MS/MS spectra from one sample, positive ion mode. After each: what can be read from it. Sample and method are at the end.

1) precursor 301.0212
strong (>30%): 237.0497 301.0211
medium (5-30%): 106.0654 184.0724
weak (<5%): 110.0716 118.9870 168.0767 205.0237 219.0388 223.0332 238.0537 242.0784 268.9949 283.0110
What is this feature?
Ion formula C8H16KNaO6P+; adduct and structure open. This ion alone may not settle the call. Eluted at 94 s.
Peaks: 301.0211 C8H16KNaO6P+ (precursor) | 283.0110 C8H14KNaO5P+ (H2O lost) | 237.0497 C6H15NaO6P+ (C2HK lost) | 118.9870 CH5NaO3P+

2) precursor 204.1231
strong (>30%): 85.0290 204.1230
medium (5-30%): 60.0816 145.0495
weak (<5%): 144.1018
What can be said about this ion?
Ion formula C9H18NO4+; adduct and structure open. Likely class: Carboxylic acids and derivatives. Eluted at 95 s.
Peaks: 204.1230 C9H18NO4+ (precursor) | 145.0495 C6H9O4+ (C3H9N lost) | 85.0290 C4H5O2+ | 60.0816 C3H10N+

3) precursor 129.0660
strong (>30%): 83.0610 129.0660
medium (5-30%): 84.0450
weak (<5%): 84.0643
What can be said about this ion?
Ion formula C5H9N2O2+; adduct and structure open. Likely class: Carboxylic acids and derivatives. Eluted at 95 s.
Ranked candidates: Glutamine, NC(=O)CCC(N)C(=O)O as [M+H-H2O]+, p=30% | 2-Amino-4-cyanobutanoic acid, N#CCCC(N)C(=O)O as [M+H]+, p=17% | 5-amino-3,4-dihydro-2H-pyrrole-2-carboxylic acid, NC1=NC(C(=O)O)CC1 as [M+H]+, p=6% | not listed, p=47%
Peaks: 129.0660 C5H9N2O2+ (precursor) | 84.0450 C4H6NO+ (CH3NO lost) | 83.0610 C4H7N2+ (CH2O2 lost)

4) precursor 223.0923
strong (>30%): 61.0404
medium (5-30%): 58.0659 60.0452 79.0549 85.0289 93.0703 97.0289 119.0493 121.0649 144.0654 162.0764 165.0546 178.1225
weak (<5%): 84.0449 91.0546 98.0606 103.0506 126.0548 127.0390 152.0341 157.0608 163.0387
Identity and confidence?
Ion C7H15N2O6+, likely [M+H]+ of C7H14N2O6; structure open. Eluted at 95 s.
Ranked candidates for C7H14N2O6 [M+H]+: NC(=O)NC1OC(CO)C(O)C(O)C1O, p=49% | not listed, p=51%
Peaks: 162.0764 C6H12NO4+ (CH3NO2 lost) | 152.0341 C7H6NO3+ (H9NO3 lost) | 144.0654 C6H10NO3+ (CH5NO3 lost) | 127.0390 C6H7O3+ (CH8N2O3 lost) | 103.0506 C3H7N2O2+ | 98.0606 C5H8NO+ | 97.0289 C5H5O2+ | 85.0289 C4H5O2+ | 79.0549 C6H7+ | 60.0452 C2H6NO+ | 58.0659 C3H8N+

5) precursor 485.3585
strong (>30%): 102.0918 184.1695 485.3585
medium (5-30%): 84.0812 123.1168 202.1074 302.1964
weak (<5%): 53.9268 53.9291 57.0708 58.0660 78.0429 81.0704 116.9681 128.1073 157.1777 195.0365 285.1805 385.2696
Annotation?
Ion C26H49N2O6+, likely [M+H]+ of C26H48N2O6; structure open. Eluted at 96 s.
Ranked candidates for C26H48N2O6 [M+H]+: CC1(C)CC(OC(=O)CCC(=O)OC2CC(C)(C)N(CCO)C(C)(C)C2)CC(C)(C)N1CCO, p=49% | CCON1C(C)(C)CC(OC(=O)CCC(=O)OC2CC(C)(C)N(OCC)C(C)(C)C2)CC1(C)C, p=5% | not listed, p=46%
Peaks: 485.3585 C26H49N2O6+ (precursor) | 302.1964 C15H28NO5+ | 202.1074 C9H16NO4+ | 184.1695 C11H22NO+ | 128.1073 C7H14NO+ | 123.1168 C9H15+ | 102.0918 C5H12NO+ | 84.0812 C5H10N+ | 58.0660 C3H8N+

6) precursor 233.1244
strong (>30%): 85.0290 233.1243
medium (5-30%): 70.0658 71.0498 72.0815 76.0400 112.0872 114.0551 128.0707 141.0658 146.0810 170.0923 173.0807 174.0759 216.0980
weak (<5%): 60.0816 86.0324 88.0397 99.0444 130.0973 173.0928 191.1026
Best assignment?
Ion C8H17N4O4+, likely [M+H]+ of C8H16N4O4; structure open. Likely class: Carboxylic acids and derivatives. Eluted at 97 s.
Ranked candidates for C8H16N4O4 [M+H]+: COC(=O)NC(CCCN=C(N)N)C(=O)O, p=23% | NC(N)=NCCCC(NC(=O)CO)C(=O)O, p=3% | not listed, p=74%
Peaks: 233.1243 C8H17N4O4+ (precursor) | 216.0980 C8H14N3O4+ (NH3 lost) | 191.1026 C7H15N2O4+ (CH2N2 lost) | 174.0759 C7H12NO4+ (CH5N3 lost) | 173.0928 C7H13N2O3+ (CH4N2O lost) | 170.0923 C7H12N3O2+ (CH5NO2 lost) | 146.0810 C6H12NO3+ (C2H5N3O lost) | 141.0658 C6H9N2O2+ (C2H8N2O2 lost) | 130.0973 C5H12N3O+ | 128.0707 C6H10NO2+ | 114.0551 C5H8NO2+ | 112.0872 C5H10N3+ | 99.0444 C5H7O2+ | 88.0397 C3H6NO2+ | 85.0290 C4H5O2+ | 76.0400 C2H6NO2+ | 72.0815 C4H10N+ | 71.0498 C4H7O+ | 70.0658 C4H8N+ | 60.0816 C3H10N+

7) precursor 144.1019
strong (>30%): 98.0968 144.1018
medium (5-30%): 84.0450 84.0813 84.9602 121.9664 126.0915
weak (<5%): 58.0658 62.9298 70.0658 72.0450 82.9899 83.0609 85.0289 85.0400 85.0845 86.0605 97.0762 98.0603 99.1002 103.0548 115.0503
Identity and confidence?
Ion formula C7H14NO2+; adduct and structure open. Eluted at 97 s.
Peaks: 144.1018 C7H14NO2+ (precursor) | 126.0915 C7H12NO+ (H2O lost) | 98.0968 C6H12N+ (CH2O2 lost) | 98.0603 C5H8NO+ (C2H6O lost) | 85.0289 C4H5O2+ (C3H9N lost) | 84.0813 C5H10N+ (C2H4O2 lost) | 84.0450 C4H6NO+ (C3H8O lost) | 72.0450 C3H6NO+ (C4H8O lost) | 58.0658 C3H8N+ (C4H6O2 lost)

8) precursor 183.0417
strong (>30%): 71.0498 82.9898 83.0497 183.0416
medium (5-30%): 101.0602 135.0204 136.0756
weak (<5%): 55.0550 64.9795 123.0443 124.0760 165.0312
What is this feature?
Ion formula C7H12KO3+; adduct and structure open. This ion alone may not settle the call. Eluted at 98 s.
Peaks: 183.0416 C7H12KO3+ (precursor) | 135.0204 C6H8KO+ (CH4O2 lost) | 101.0602 C5H9O2+ (C2H3KO lost) | 83.0497 C5H7O+ (C2H5KO2 lost) | 82.9898 C2H4KO+ | 71.0498 C4H7O+

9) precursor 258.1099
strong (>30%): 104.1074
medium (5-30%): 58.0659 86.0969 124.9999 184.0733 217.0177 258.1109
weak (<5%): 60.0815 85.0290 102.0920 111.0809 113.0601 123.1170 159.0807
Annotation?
[M+H]+ of C8H20NO6P. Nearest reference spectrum Glycero-3-phosphocholine, C[N+](C)(C)CCOP(=O)([O-])OCC(O)CO; the fit is partial, so an isomer is as likely. Eluted at 104 s.
Peaks: 258.1109 C8H21NO6P+ (precursor) | 184.0733 C5H15NO4P+ (C3H6O2 lost) | 124.9999 C2H6O4P+ | 104.1074 C5H14NO+ | 86.0969 C5H12N+ | 60.0815 C3H10N+

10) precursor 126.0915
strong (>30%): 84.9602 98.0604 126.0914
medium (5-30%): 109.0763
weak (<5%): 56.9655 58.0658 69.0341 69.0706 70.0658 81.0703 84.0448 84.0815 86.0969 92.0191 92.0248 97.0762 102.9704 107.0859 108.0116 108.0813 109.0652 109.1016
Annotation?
Ion formula C7H12NO+; adduct and structure open. May be an in-source fragment. Eluted at 106 s.
Peaks: 126.0914 C7H12NO+ (precursor) | 109.0652 C7H9O+ (NH3 lost) | 98.0604 C5H8NO+ (C2H4 lost) | 84.0815 C5H10N+ (C2H2O lost) | 81.0703 C6H9+ (CH3NO lost) | 70.0658 C4H8N+ (C3H4O lost) | 69.0706 C5H9+ (C2H3NO lost) | 69.0341 C4H5O+ (C3H7N lost) | 58.0658 C3H8N+ (C4H4O lost)

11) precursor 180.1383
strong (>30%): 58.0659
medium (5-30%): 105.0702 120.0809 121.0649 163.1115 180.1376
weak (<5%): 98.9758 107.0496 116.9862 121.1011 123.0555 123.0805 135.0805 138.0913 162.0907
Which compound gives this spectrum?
Ion formula C11H18NO+; adduct and structure open. Likely class: Phenol ethers. Eluted at 109 s.
Peaks: 180.1376 C11H18NO+ (precursor) | 163.1115 C11H15O+ (NH3 lost) | 123.0805 C8H11O+ (C3H7N lost) | 121.0649 C8H9O+ (C3H9N lost) | 120.0809 C8H10N+ (C3H8O lost) | 105.0702 C8H9+ (C3H9NO lost) | 58.0659 C3H8N+

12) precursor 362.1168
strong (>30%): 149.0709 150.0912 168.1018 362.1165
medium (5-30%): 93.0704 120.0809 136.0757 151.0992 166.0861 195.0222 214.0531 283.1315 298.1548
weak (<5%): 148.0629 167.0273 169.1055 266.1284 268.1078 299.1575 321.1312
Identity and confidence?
[M+H]+ of C17H19N3O4S: Omeprazole sulfone, COc1ccc2nc(S(=O)(=O)Cc3ncc(C)c(OC)c3C)[nH]c2c1. Eluted at 112 s.
Ranked candidates for C17H19N3O4S [M+H]+: Omeprazole sulfone, COc1ccc2nc(S(=O)(=O)Cc3ncc(C)c(OC)c3C)[nH]c2c1, p=95% | not listed, p=5%
Peaks: 362.1165 C17H20N3O4S+ (precursor) | 195.0222 C8H7N2O2S+ | 168.1018 C9H14NO2+ | 167.0273 C7H7N2OS+ | 166.0861 C9H12NO2+ | 151.0992 C9H13NO+• | 150.0912 C9H12NO+ (piece *Cc1ncc(C)c(OC)c1C) | 149.0709 C8H9N2O+ (piece *c1nc2ccc(OC)cc2[nH]1) | 136.0757 C8H10NO+ (piece *c1ncc(C)c(OC)c1C) | 120.0809 C8H10N+ | 93.0704 C7H9+

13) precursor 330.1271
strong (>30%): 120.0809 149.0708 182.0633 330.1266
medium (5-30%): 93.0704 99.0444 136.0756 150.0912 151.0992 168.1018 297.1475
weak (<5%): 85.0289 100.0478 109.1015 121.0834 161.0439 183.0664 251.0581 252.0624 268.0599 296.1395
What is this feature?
[M+H]+ of C17H19N3O2S: Ufiprazole, COc1ccc2nc(SCc3ncc(C)c(OC)c3C)[nH]c2c1. Likely class: Benzimidazoles. Eluted at 113 s.
Ranked candidates for C17H19N3O2S [M+H]+: Ufiprazole, COc1ccc2nc(SCc3ncc(C)c(OC)c3C)[nH]c2c1, p=97% | not listed, p=3%
Peaks: 330.1266 C17H20N3O2S+ (precursor) | 297.1475 C17H19N3O2+• | 182.0633 C9H12NOS+ (piece *SCc1ncc(C)c(OC)c1C) | 168.1018 C9H14NO2+ | 151.0992 C9H13NO+• | 150.0912 C9H12NO+ (piece *Cc1ncc(C)c(OC)c1C) | 149.0708 C8H9N2O+ (piece *c1nc2ccc(OC)cc2[nH]1) | 136.0756 C8H10NO+ (piece *c1ncc(C)c(OC)c1C) | 120.0809 C8H10N+ | 99.0444 C5H7O2+ | 93.0704 C7H9+ | 85.0289 C4H5O2+

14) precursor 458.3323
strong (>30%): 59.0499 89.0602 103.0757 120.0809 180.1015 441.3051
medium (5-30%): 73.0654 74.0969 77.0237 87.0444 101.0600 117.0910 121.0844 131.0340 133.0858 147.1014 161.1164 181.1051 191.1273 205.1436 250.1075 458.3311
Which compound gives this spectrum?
Ion formula C21H48NO9+; adduct and structure open. Likely class: Organooxygen compounds. Eluted at 114 s.
Peaks: 458.3311 C21H48NO9+ (precursor) | 205.1436 C10H21O4+ | 180.1015 C10H14NO2+ | 147.1014 C7H15O3+ | 133.0858 C6H13O3+ | 131.0340 C5H7O4+ | 117.0910 C6H13O2+ | 103.0757 C5H11O2+ | 101.0600 C5H9O2+ | 89.0602 C4H9O2+ | 87.0444 C4H7O2+ | 77.0237 C2H5O3+ | 73.0654 C4H9O+ | 59.0499 C3H7O+

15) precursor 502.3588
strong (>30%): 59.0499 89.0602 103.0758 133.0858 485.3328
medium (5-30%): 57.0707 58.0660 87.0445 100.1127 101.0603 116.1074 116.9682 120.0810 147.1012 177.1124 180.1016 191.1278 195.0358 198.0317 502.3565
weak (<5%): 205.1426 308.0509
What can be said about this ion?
Ion formula C23H52NO10+; adduct and structure open. Eluted at 115 s.
Peaks: 502.3565 C23H52NO10+ (precursor) | 485.3328 C23H49O10+ (NH3 lost) | 191.1278 C9H19O4+ | 180.1016 C10H14NO2+ | 177.1124 C8H17O4+ | 147.1012 C7H15O3+ | 133.0858 C6H13O3+ | 103.0758 C5H11O2+ | 101.0603 C5H9O2+ | 89.0602 C4H9O2+ | 87.0445 C4H7O2+ | 59.0499 C3H7O+ | 57.0707 C4H9+

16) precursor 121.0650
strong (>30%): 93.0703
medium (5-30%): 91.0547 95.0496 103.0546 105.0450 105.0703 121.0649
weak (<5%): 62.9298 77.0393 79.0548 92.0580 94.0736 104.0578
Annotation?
Ion formula C8H9O+; adduct and structure open. May be an in-source fragment. Eluted at 117 s.
Peaks: 121.0649 C8H9O+ (precursor) | 103.0546 C8H7+ (H2O lost) | 95.0496 C6H7O+ (C2H2 lost) | 93.0703 C7H9+ (CO lost) | 91.0547 C7H7+ (CH2O lost)

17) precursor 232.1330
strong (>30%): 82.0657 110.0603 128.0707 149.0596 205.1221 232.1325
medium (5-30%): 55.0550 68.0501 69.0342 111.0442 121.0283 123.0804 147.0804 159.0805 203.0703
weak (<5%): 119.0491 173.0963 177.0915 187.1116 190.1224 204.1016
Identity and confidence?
Ion C14H18NO2+, likely [M+H]+ of C14H17NO2; structure open. Likely class: Organooxygen compounds. Eluted at 120 s.
Peaks: 232.1325 C14H18NO2+ (precursor) | 205.1221 C13H17O2+ (HCN lost) | 204.1016 C12H14NO2+ (C2H4 lost) | 190.1224 C12H16NO+ (C2H2O lost) | 187.1116 C13H15O+ (CH3NO lost) | 159.0805 C11H11O+ (C3H7NO lost) | 149.0596 C9H9O2+ (C5H9N lost) | 147.0804 C10H11O+ (C4H7NO lost) | 128.0707 C6H10NO2+ | 123.0804 C8H11O+ | 121.0283 C7H5O2+ | 111.0442 C6H7O2+ | 110.0603 C6H8NO+ | 82.0657 C5H8N+ | 69.0342 C4H5O+ | 68.0501 C4H6N+ | 55.0550 C4H7+

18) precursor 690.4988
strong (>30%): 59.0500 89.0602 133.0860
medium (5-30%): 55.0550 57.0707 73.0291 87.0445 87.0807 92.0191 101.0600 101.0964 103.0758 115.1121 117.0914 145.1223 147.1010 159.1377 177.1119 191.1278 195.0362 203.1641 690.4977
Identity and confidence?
Ion C33H72NO13+, likely [M+NH4]+ of C33H68O13; structure open. Eluted at 127 s.
Peaks: 690.4977 C33H72NO13+ (precursor) | 203.1641 C11H23O3+ | 191.1278 C9H19O4+ | 177.1119 C8H17O4+ | 159.1377 C9H19O2+ | 145.1223 C8H17O2+ | 133.0860 C6H13O3+ | 117.0914 C6H13O2+ | 115.1121 C7H15O+ | 103.0758 C5H11O2+ | 101.0964 C6H13O+ | 101.0600 C5H9O2+ | 89.0602 C4H9O2+ | 87.0807 C5H11O+ | 87.0445 C4H7O2+ | 73.0291 C3H5O2+ | 59.0500 C3H7O+ | 57.0707 C4H9+ | 55.0550 C4H7+

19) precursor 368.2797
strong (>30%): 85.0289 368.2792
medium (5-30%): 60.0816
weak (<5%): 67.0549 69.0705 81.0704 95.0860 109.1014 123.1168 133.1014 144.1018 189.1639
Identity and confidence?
Ion formula C21H38NO4+; adduct and structure open. Likely class: Fatty Acyls. Eluted at 131 s.
Peaks: 368.2792 C21H38NO4+ (precursor) | 95.0860 C7H11+ | 85.0289 C4H5O2+ | 81.0704 C6H9+ | 60.0816 C3H10N+

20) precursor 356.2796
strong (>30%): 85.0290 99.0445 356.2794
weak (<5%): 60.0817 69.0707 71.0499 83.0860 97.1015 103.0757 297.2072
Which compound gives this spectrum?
Ion formula C20H38NO4+; adduct and structure open. Eluted at 132 s.
Peaks: 356.2794 C20H38NO4+ (precursor) | 297.2072 C17H29O4+ (C3H9N lost) | 103.0757 C5H11O2+ | 99.0445 C5H7O2+ | 85.0290 C4H5O2+ | 60.0817 C3H10N+

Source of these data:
Organism or sample type: Homo sapiens
Acquired on: Q-Exactive MS
Study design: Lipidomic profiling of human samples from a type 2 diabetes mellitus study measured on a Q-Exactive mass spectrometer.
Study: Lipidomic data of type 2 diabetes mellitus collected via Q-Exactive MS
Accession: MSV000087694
